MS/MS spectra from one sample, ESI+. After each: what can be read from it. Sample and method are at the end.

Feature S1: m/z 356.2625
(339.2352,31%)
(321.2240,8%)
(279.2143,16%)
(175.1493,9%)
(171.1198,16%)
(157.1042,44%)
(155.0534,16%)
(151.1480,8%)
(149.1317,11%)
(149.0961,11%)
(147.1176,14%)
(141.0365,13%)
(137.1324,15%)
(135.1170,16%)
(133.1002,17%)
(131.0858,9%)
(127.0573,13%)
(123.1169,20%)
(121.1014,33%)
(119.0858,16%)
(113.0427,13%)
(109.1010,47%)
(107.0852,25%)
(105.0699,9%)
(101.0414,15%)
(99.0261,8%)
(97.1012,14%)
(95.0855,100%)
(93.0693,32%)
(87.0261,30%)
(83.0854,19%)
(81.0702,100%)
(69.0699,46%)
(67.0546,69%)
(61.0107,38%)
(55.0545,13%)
Formula only (level 4): C20H37NO2S, [M+H]+.
Peak formulas, by exact mass: 339.2352 = C20H35O2S+ (NH3 lost) | 321.2240 = C20H33OS+ (H2O + NH3 lost) | 279.2143 = C18H31S+ (C2H7NO2 lost) | 171.1198 = C10H19S+ (C10H19NO2 lost) | 157.1042 = C9H17S+ (C11H21NO2 lost) | 151.1480 = C11H19+ | 149.1317 = C11H17+ | 149.0961 = C10H13O+ | 147.1176 = C11H15+ | 141.0365 = C7H9OS+ | 137.1324 = C10H17+ | 135.1170 = C10H15+ | 133.1002 = C10H13+ | 131.0858 = C10H11+ | 127.0573 = C7H11S+ | 123.1169 = C9H15+ | 121.1014 = C9H13+ | 119.0858 = C9H11+ | 113.0427 = C6H9S+ | 109.1010 = C8H13+ | 107.0852 = C8H11+ | 105.0699 = C8H9+ | 101.0414 = C5H9S+ | 99.0261 = C5H7S+ | 97.1012 = C7H13+ | 95.0855 = C7H11+ | 93.0693 = C7H9+ | 87.0261 = C4H7S+ | 83.0854 = C6H11+ | 81.0702 = C6H9+ | 69.0699 = C5H9+ | 67.0546 = C5H7+ | 61.0107 = C2H5S+ | 55.0545 = C4H7+

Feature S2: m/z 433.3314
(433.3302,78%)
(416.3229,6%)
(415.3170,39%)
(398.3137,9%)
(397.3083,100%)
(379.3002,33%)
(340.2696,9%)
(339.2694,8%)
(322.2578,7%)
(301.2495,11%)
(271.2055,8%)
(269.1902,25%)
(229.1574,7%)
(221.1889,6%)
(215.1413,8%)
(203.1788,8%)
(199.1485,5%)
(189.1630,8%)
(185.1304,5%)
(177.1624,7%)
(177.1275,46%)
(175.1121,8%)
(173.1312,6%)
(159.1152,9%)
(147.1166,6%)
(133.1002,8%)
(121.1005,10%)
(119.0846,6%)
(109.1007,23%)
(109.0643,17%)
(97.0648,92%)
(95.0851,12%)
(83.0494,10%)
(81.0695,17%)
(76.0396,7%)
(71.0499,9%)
Level 3: related to the [M+H]+ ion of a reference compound, CC(CCCC(C)C1CCC2C3C(O)CC4=CC(=O)CCC4(C)C3CCC12C)C(=O)O, with +H2 (+2.0157 Da). Likely C27H44O4, observed as [M+H]+. The formula is firmer than the structure. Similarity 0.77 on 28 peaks.
Peak formulas, by exact mass: 433.3302 = C27H45O4+ precursor | 397.3083 = C27H41O2+ (2 H2O lost) | 379.3002 = C27H39O+ (3 H2O lost) | 271.2055 = C19H27O+ (C8H18O3 lost) | 229.1574 = C16H21O+ | 203.1788 = C15H23+ | 199.1485 = C15H19+ | 189.1630 = C14H21+ | 177.1275 = C12H17O+ | 175.1121 = C12H15O+ | 147.1166 = C11H15+ | 133.1002 = C10H13+ | 121.1005 = C9H13+ | 119.0846 = C9H11+ | 109.1007 = C8H13+ | 97.0648 = C6H9O+ | 95.0851 = C7H11+ | 81.0695 = C6H9+

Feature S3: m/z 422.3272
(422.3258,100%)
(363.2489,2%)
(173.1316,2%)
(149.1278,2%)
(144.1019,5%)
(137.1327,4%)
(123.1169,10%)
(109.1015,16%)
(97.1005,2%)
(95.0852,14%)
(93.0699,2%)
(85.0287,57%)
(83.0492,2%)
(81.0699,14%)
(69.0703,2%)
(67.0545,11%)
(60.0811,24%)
Ion formula C25H44NO4+; adduct and structure open. Estimated probability 1.00.
Peak formulas, by exact mass: 422.3258 = C25H44NO4+ precursor | 173.1316 = C13H17+ | 144.1019 = C7H14NO2+ | 137.1327 = C10H17+ | 123.1169 = C9H15+ | 109.1015 = C8H13+ | 97.1005 = C7H13+ | 95.0852 = C7H11+ | 85.0287 = C4H5O2+ | 81.0699 = C6H9+ | 67.0545 = C5H7+ | 60.0811 = C3H10N+

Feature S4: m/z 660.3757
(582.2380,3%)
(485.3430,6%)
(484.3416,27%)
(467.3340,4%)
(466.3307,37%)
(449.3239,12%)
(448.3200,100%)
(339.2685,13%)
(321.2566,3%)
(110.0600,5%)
Ion C36H54NO10+, likely [M+H]+ of C36H53NO10; structure open. Class: Steroids and steroid derivatives. Estimated probability 0.92.
Peak formulas, by exact mass: 484.3416 = C30H46NO4+ (C6H8O6 lost) | 466.3307 = C30H44NO3+ (C6H10O7 lost) | 448.3200 = C30H42NO2+ | 339.2685 = C24H35O+ | 110.0600 = C6H8NO+

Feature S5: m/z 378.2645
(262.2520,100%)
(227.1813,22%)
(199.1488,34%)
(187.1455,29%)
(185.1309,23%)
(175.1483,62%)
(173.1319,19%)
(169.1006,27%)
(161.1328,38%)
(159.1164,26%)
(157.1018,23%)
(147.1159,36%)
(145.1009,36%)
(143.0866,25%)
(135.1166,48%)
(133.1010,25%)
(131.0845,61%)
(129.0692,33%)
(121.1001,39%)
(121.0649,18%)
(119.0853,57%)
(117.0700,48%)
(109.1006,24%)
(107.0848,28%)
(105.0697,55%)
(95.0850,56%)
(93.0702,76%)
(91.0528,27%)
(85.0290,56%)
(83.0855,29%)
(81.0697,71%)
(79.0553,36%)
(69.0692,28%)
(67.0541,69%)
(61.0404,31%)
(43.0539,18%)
Ion formula C22H36NO4+; adduct and structure open. Estimated probability 1.00.
Peak formulas, by exact mass: 262.2520 = C18H32N+ (C4H4O4 lost) | 199.1488 = C15H19+ (C7H17NO4 lost) | 175.1483 = C13H19+ | 173.1319 = C13H17+ | 169.1006 = C13H13+ | 161.1328 = C12H17+ | 159.1164 = C12H15+ | 157.1018 = C12H13+ | 147.1159 = C11H15+ | 145.1009 = C11H13+ | 135.1166 = C10H15+ | 133.1010 = C10H13+ | 131.0845 = C10H11+ | 129.0692 = C10H9+ | 121.1001 = C9H13+ | 121.0649 = C8H9O+ | 119.0853 = C9H11+ | 117.0700 = C9H9+ | 109.1006 = C8H13+ | 107.0848 = C8H11+ | 105.0697 = C8H9+ | 95.0850 = C7H11+ | 93.0702 = C7H9+ | 85.0290 = C4H5O2+ | 83.0855 = C6H11+ | 81.0697 = C6H9+ | 69.0692 = C5H9+ | 67.0541 = C5H7+ | 43.0539 = C3H7+

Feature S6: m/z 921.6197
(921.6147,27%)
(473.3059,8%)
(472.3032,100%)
Ion formula C52H86N2NaO10+; adduct and structure open. Estimated probability 0.99.

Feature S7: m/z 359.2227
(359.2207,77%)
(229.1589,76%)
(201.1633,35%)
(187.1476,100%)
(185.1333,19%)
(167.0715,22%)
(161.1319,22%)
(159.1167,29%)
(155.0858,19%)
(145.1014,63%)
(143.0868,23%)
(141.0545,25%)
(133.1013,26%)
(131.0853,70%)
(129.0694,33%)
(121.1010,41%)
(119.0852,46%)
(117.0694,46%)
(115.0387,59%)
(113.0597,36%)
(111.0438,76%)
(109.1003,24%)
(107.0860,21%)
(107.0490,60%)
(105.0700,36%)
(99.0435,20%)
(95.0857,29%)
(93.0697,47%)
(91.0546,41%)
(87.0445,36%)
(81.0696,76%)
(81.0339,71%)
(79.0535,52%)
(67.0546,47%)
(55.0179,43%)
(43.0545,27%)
Ion formula C22H31O4+; adduct and structure open. Estimated probability 1.00.
Peak formulas, by exact mass: 359.2207 = C22H31O4+ precursor | 229.1589 = C16H21O+ (C6H10O3 lost) | 201.1633 = C15H21+ (C7H10O4 lost) | 187.1476 = C14H19+ (C8H12O4 lost) | 161.1319 = C12H17+ (C10H14O4 lost) | 159.1167 = C12H15+ | 155.0858 = C12H11+ | 145.1014 = C11H13+ | 141.0545 = C7H9O3+ | 133.1013 = C10H13+ | 131.0853 = C10H11+ | 129.0694 = C10H9+ | 121.1010 = C9H13+ | 119.0852 = C9H11+ | 117.0694 = C9H9+ | 115.0387 = C5H7O3+ | 113.0597 = C6H9O2+ | 111.0438 = C6H7O2+ | 109.1003 = C8H13+ | 107.0860 = C8H11+ | 107.0490 = C7H7O+ | 105.0700 = C8H9+ | 99.0435 = C5H7O2+ | 95.0857 = C7H11+ | 93.0697 = C7H9+ | 91.0546 = C7H7+ | 87.0445 = C4H7O2+ | 81.0696 = C6H9+ | 81.0339 = C5H5O+ | 79.0535 = C6H7+ | 67.0546 = C5H7+ | 55.0179 = C3H3O+ | 43.0545 = C3H7+

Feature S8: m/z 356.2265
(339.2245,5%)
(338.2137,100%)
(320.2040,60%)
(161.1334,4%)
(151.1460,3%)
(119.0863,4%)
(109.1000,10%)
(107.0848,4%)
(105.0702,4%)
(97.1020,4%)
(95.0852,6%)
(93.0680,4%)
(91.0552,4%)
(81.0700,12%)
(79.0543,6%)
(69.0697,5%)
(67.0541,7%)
Ion C19H34NO3S+, likely [M+H]+ of C19H33NO3S; structure open. Estimated probability 0.85.
Peak formulas, by exact mass: 338.2137 = C19H32NO2S+ (H2O lost) | 320.2040 = C19H30NOS+ (2 H2O lost) | 107.0848 = C8H11+ | 105.0702 = C8H9+ | 97.1020 = C7H13+ | 95.0852 = C7H11+ | 81.0700 = C6H9+ | 79.0543 = C6H7+ | 69.0697 = C5H9+ | 67.0541 = C5H7+

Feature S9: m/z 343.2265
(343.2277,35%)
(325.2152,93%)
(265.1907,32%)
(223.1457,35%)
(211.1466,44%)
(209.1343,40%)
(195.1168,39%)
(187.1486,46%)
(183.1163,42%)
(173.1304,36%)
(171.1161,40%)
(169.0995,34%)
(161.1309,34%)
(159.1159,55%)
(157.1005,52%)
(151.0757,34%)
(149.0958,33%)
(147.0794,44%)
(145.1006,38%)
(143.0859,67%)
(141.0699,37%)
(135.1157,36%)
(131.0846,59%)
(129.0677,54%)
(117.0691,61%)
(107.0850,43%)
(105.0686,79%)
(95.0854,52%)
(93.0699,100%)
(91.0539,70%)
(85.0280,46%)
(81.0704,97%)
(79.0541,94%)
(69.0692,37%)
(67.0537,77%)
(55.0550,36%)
Ion formula C22H31O3+; adduct and structure open. Estimated probability 1.00.
Peak formulas, by exact mass: 343.2277 = C22H31O3+ precursor | 325.2152 = C22H29O2+ (H2O lost) | 195.1168 = C15H15+ (C7H16O3 lost) | 187.1486 = C14H19+ (C8H12O3 lost) | 183.1163 = C14H15+ (C8H16O3 lost) | 171.1161 = C13H15+ (C9H16O3 lost) | 159.1159 = C12H15+ (C10H16O3 lost) | 157.1005 = C12H13+ (C10H18O3 lost) | 151.0757 = C9H11O2+ (C13H20O lost) | 149.0958 = C10H13O+ (C12H18O2 lost) | 147.0794 = C10H11O+ (C12H20O2 lost) | 145.1006 = C11H13+ (C11H18O3 lost) | 143.0859 = C11H11+ | 141.0699 = C11H9+ | 131.0846 = C10H11+ | 117.0691 = C9H9+ | 107.0850 = C8H11+ | 95.0854 = C7H11+ | 93.0699 = C7H9+ | 91.0539 = C7H7+ | 85.0280 = C4H5O2+ | 81.0704 = C6H9+ | 79.0541 = C6H7+ | 69.0692 = C5H9+ | 67.0537 = C5H7+ | 55.0550 = C4H7+

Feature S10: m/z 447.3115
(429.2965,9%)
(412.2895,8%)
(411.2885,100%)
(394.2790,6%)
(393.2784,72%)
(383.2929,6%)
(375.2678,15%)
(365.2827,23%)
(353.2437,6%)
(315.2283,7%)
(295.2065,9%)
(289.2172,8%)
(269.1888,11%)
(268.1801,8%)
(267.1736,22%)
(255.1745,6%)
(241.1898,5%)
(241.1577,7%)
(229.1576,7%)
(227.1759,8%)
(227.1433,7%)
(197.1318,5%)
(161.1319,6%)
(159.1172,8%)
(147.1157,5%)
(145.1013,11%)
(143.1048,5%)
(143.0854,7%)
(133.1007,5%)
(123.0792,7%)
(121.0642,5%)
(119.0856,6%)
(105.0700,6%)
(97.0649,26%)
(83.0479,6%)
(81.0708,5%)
Ion C27H43O5+, likely [M+H]+ of C27H42O5; structure open. Class: Steroids and steroid derivatives. Estimated probability 0.80.
Candidates for C27H42O5 [M+H]+, with the chance of each: 0.35 7alpha,12alpha-dihydroxy-3-oxocholest-4-en-27-oic acid, CC(CCCC(C)C1CCC2C3C(O)CC4=CC(=O)CCC4(C)C3CC(O)C12C)C(=O)O | 0.07 CC(CCC(O)C(C)C(=O)O)C1CCC2C3C(O)CC4=CC(=O)CCC4(C)C3CCC12C | 0.58 none of these
Peak formulas, by exact mass: 411.2885 = C27H39O3+ (2 H2O lost) | 393.2784 = C27H37O2+ (3 H2O lost) | 383.2929 = C26H39O2+ (CH2O2 + H2O lost) | 375.2678 = C27H35O+ (H8O4 lost) | 365.2827 = C26H37O+ (CH6O4 lost) | 269.1888 = C19H25O+ (C8H18O4 lost) | 255.1745 = C18H23O+ (C9H20O4 lost) | 241.1577 = C17H21O+ | 229.1576 = C16H21O+ | 227.1433 = C16H19O+ | 197.1318 = C15H17+ | 161.1319 = C12H17+ | 159.1172 = C12H15+ | 147.1157 = C11H15+ | 145.1013 = C11H13+ | 143.0854 = C11H11+ | 133.1007 = C10H13+ | 121.0642 = C8H9O+ | 119.0856 = C9H11+ | 105.0700 = C8H9+ | 97.0649 = C6H9O+

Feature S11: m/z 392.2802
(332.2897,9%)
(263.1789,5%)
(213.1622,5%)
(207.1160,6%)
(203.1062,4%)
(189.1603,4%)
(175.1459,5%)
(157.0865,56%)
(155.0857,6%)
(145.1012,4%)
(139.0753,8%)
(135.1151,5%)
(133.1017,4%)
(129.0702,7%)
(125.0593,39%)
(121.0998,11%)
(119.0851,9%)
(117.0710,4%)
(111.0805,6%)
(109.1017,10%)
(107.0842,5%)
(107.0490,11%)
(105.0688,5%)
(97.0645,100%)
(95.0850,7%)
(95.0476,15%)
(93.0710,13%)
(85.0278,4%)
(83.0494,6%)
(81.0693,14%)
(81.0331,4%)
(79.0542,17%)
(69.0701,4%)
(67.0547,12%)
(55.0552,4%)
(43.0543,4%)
Ion formula C23H38NO4+; adduct and structure open. Estimated probability 0.91.
Peak formulas, by exact mass: 263.1789 = C20H23+ (C3H15NO4 lost) | 207.1160 = C16H15+ (C7H23NO4 lost) | 203.1062 = C13H15O2+ (C10H23NO2 lost) | 157.0865 = C8H13O3+ | 155.0857 = C12H11+ | 145.1012 = C11H13+ | 139.0753 = C8H11O2+ | 133.1017 = C10H13+ | 129.0702 = C10H9+ | 125.0593 = C7H9O2+ | 119.0851 = C9H11+ | 111.0805 = C7H11O+ | 109.1017 = C8H13+ | 107.0490 = C7H7O+ | 105.0688 = C8H9+ | 97.0645 = C6H9O+ | 95.0850 = C7H11+ | 83.0494 = C5H7O+ | 81.0693 = C6H9+ | 81.0331 = C5H5O+ | 79.0542 = C6H7+ | 67.0547 = C5H7+ | 43.0543 = C3H7+

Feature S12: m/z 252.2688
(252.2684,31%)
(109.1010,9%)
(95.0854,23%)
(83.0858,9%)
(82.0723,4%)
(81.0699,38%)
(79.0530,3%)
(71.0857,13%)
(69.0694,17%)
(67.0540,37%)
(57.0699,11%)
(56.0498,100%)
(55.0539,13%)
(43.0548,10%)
Ion formula C17H34N+; adduct and structure open. Estimated probability 0.99.
Peak formulas, by exact mass: 252.2684 = C17H34N+ precursor | 109.1010 = C8H13+ (C9H21N lost) | 95.0854 = C7H11+ (C10H23N lost) | 83.0858 = C6H11+ (C11H23N lost) | 81.0699 = C6H9+ (C11H25N lost) | 71.0857 = C5H11+ (C12H23N lost) | 69.0694 = C5H9+ (C12H25N lost) | 67.0540 = C5H7+ (C12H27N lost) | 57.0699 = C4H9+ (C13H25N lost) | 56.0498 = C3H6N+ (C14H28 lost) | 55.0539 = C4H7+ (C13H27N lost) | 43.0548 = C3H7+

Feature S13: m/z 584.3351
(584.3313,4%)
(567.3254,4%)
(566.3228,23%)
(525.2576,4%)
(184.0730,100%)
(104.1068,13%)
Ion C30H51NO8P+, likely [M+H]+ of C30H50NO8P; structure open. Estimated probability 0.94.
Peak formulas, by exact mass: 584.3313 = C30H51NO8P+ precursor | 566.3228 = C30H49NO7P+ (H2O lost) | 184.0730 = C5H15NO4P+ | 104.1068 = C5H14NO+

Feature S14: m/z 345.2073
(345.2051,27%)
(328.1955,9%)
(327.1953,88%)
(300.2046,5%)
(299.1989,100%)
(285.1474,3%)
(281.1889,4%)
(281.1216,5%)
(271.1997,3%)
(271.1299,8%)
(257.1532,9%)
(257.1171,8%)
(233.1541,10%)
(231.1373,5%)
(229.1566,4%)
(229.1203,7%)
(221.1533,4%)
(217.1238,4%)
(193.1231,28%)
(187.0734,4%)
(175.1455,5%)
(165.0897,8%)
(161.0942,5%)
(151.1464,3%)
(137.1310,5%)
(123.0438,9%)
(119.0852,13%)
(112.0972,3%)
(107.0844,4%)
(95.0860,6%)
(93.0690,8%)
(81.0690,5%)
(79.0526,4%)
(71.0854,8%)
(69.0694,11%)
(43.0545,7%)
Tentative: 11-Nor-9-carboxy-.DELTA.9-THC (C21H28O4, [M+H]+), CCCCCc1cc(O)c2c(c1)OC(C)(C)C1CCC(C(=O)O)=CC21, or a close isomer. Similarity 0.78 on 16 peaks.
Peak formulas, by exact mass: 345.2051 = C21H29O4+ precursor | 327.1953 = C21H27O3+ (H2O lost) | 299.1989 = C20H27O2+ (CH2O2 lost) | 257.1532 = C17H21O2+ (C4H8O2 lost) | 257.1171 = C16H17O3+ (C5H12O lost) | 231.1373 = C15H19O2+ (C6H10O2 lost) | 193.1231 = C12H17O2+ (C9H12O2 lost) | 123.0438 = C7H7O2+ | 119.0852 = C9H11+ | 95.0860 = C7H11+ | 69.0694 = C5H9+

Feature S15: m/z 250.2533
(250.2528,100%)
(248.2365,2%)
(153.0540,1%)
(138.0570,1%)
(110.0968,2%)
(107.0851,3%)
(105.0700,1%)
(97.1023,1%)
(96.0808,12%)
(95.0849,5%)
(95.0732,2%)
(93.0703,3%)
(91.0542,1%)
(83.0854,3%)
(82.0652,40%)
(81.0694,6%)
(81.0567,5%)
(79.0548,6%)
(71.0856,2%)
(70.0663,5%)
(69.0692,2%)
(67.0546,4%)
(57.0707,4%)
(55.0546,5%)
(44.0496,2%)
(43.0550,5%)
Ion formula C17H32N+; adduct and structure open. Estimated probability 0.98.
Peak formulas, by exact mass: 250.2528 = C17H32N+ precursor | 110.0968 = C7H12N+ (C10H20 lost) | 107.0851 = C8H11+ (C9H21N lost) | 96.0808 = C6H10N+ (C11H22 lost) | 95.0849 = C7H11+ (C10H21N lost) | 93.0703 = C7H9+ (C10H23N lost) | 83.0854 = C6H11+ (C11H21N lost) | 82.0652 = C5H8N+ (C12H24 lost) | 81.0694 = C6H9+ (C11H23N lost) | 79.0548 = C6H7+ (C11H25N lost) | 71.0856 = C5H11+ (C12H21N lost) | 69.0692 = C5H9+ (C12H23N lost) | 67.0546 = C5H7+ (C12H25N lost) | 57.0707 = C4H9+ (C13H23N lost) | 55.0546 = C4H7+ (C13H25N lost) | 44.0496 = C2H6N+ | 43.0550 = C3H7+

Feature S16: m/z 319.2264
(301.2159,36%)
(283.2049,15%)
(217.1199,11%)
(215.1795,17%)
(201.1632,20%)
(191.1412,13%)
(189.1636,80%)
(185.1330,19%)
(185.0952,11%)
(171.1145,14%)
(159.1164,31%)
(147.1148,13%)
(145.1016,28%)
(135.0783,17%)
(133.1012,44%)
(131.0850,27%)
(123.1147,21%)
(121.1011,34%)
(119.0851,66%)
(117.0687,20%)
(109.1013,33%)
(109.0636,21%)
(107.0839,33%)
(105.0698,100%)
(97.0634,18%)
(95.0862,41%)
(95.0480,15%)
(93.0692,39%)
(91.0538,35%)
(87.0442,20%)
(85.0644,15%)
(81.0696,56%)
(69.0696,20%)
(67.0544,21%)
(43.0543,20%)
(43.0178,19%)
Ion formula C20H31O3+; adduct and structure open. Estimated probability 1.00.
Candidates for C20H32O4 [M+H-H2O]+, with the chance of each: 0.11 CCCCCC(O)C=CC1CCC(O)C1CC#CCCCC(=O)O | 0.89 none of these
Peak formulas, by exact mass: 301.2159 = C20H29O2+ (H2O lost) | 283.2049 = C20H27O+ (2 H2O lost) | 215.1795 = C16H23+ (C4H8O3 lost) | 201.1632 = C15H21+ (C5H10O3 lost) | 189.1636 = C14H21+ (C6H10O3 lost) | 185.1330 = C14H17+ (C6H14O3 lost) | 159.1164 = C12H15+ (C8H16O3 lost) | 145.1016 = C11H13+ (C9H18O3 lost) | 133.1012 = C10H13+ (C10H18O3 lost) | 131.0850 = C10H11+ (C10H20O3 lost) | 121.1011 = C9H13+ (C11H18O3 lost) | 119.0851 = C9H11+ | 109.1013 = C8H13+ | 105.0698 = C8H9+ | 95.0862 = C7H11+ | 95.0480 = C6H7O+ | 93.0692 = C7H9+ | 91.0538 = C7H7+ | 87.0442 = C4H7O2+ | 85.0644 = C5H9O+ | 81.0696 = C6H9+ | 69.0696 = C5H9+ | 67.0544 = C5H7+ | 43.0543 = C3H7+ | 43.0178 = C2H3O+

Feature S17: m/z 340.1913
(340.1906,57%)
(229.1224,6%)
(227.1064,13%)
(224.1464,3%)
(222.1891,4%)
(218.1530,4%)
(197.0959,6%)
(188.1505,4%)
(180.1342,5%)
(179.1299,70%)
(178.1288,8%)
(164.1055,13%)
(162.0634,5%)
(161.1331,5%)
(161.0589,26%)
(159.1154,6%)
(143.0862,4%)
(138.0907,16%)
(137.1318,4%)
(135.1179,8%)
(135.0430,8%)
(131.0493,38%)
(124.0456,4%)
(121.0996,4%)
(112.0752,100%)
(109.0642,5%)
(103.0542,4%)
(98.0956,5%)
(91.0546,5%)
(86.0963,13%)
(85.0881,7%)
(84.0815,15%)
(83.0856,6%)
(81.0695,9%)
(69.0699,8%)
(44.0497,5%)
Ion formula C21H26NO3+; adduct and structure open. Estimated probability 0.99.
Peak formulas, by exact mass: 340.1906 = C21H26NO3+ precursor | 229.1224 = C15H17O2+ (C6H9NO lost) | 227.1064 = C15H15O2+ (C6H11NO lost) | 197.0959 = C14H13O+ (C7H13NO2 lost) | 179.1299 = C11H17NO+• | 161.1331 = C12H17+ (C9H9NO3 lost) | 161.0589 = C10H9O2+ (C11H17NO lost) | 138.0907 = C8H12NO+ | 135.0430 = C8H7O2+ | 131.0493 = C9H7O+ | 112.0752 = C6H10NO+ | 109.0642 = C7H9O+ | 103.0542 = C8H7+ | 98.0956 = C6H12N+ | 91.0546 = C7H7+ | 86.0963 = C5H12N+ | 84.0815 = C5H10N+ | 83.0856 = C6H11+ | 81.0695 = C6H9+ | 69.0699 = C5H9+ | 44.0497 = C2H6N+

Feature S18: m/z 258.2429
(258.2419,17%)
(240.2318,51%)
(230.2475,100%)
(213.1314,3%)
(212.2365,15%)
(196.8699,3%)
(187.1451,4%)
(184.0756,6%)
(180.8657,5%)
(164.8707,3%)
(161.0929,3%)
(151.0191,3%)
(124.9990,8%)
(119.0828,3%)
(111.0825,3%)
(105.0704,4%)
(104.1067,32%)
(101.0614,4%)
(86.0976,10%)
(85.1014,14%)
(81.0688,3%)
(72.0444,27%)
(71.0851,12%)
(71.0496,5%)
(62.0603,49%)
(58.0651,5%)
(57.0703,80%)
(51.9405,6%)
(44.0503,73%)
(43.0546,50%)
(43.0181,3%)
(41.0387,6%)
Level 3: NAE 13:0 | C15H31NO2 | [M+H]+.
Peak formulas, by exact mass: 258.2419 = C15H32NO2+ precursor | 240.2318 = C15H30NO+ (H2O lost) | 230.2475 = C14H32NO+ (CO lost) | 212.2365 = C14H30N+ (CH2O2 lost) | 105.0704 = C8H9+ (C7H23NO2 lost) | 85.1014 = C6H13+ (C9H19NO2 lost) | 72.0444 = C3H6NO+ (C12H26O lost) | 71.0851 = C5H11+ (C10H21NO2 lost) | 71.0496 = C4H7O+ (C11H25NO lost) | 62.0603 = C2H8NO+ (C13H24O lost) | 58.0651 = C3H8N+ | 57.0703 = C4H9+ | 44.0503 = C2H6N+ | 43.0546 = C3H7+ | 41.0387 = C3H5+

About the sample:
Organism or sample type: Homo sapiens
Acquired on: 6545 Q-TOF LC/MS
Study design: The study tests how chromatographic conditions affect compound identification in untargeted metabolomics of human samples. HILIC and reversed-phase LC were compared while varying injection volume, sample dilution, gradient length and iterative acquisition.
Dose: 10 uL injection
Title: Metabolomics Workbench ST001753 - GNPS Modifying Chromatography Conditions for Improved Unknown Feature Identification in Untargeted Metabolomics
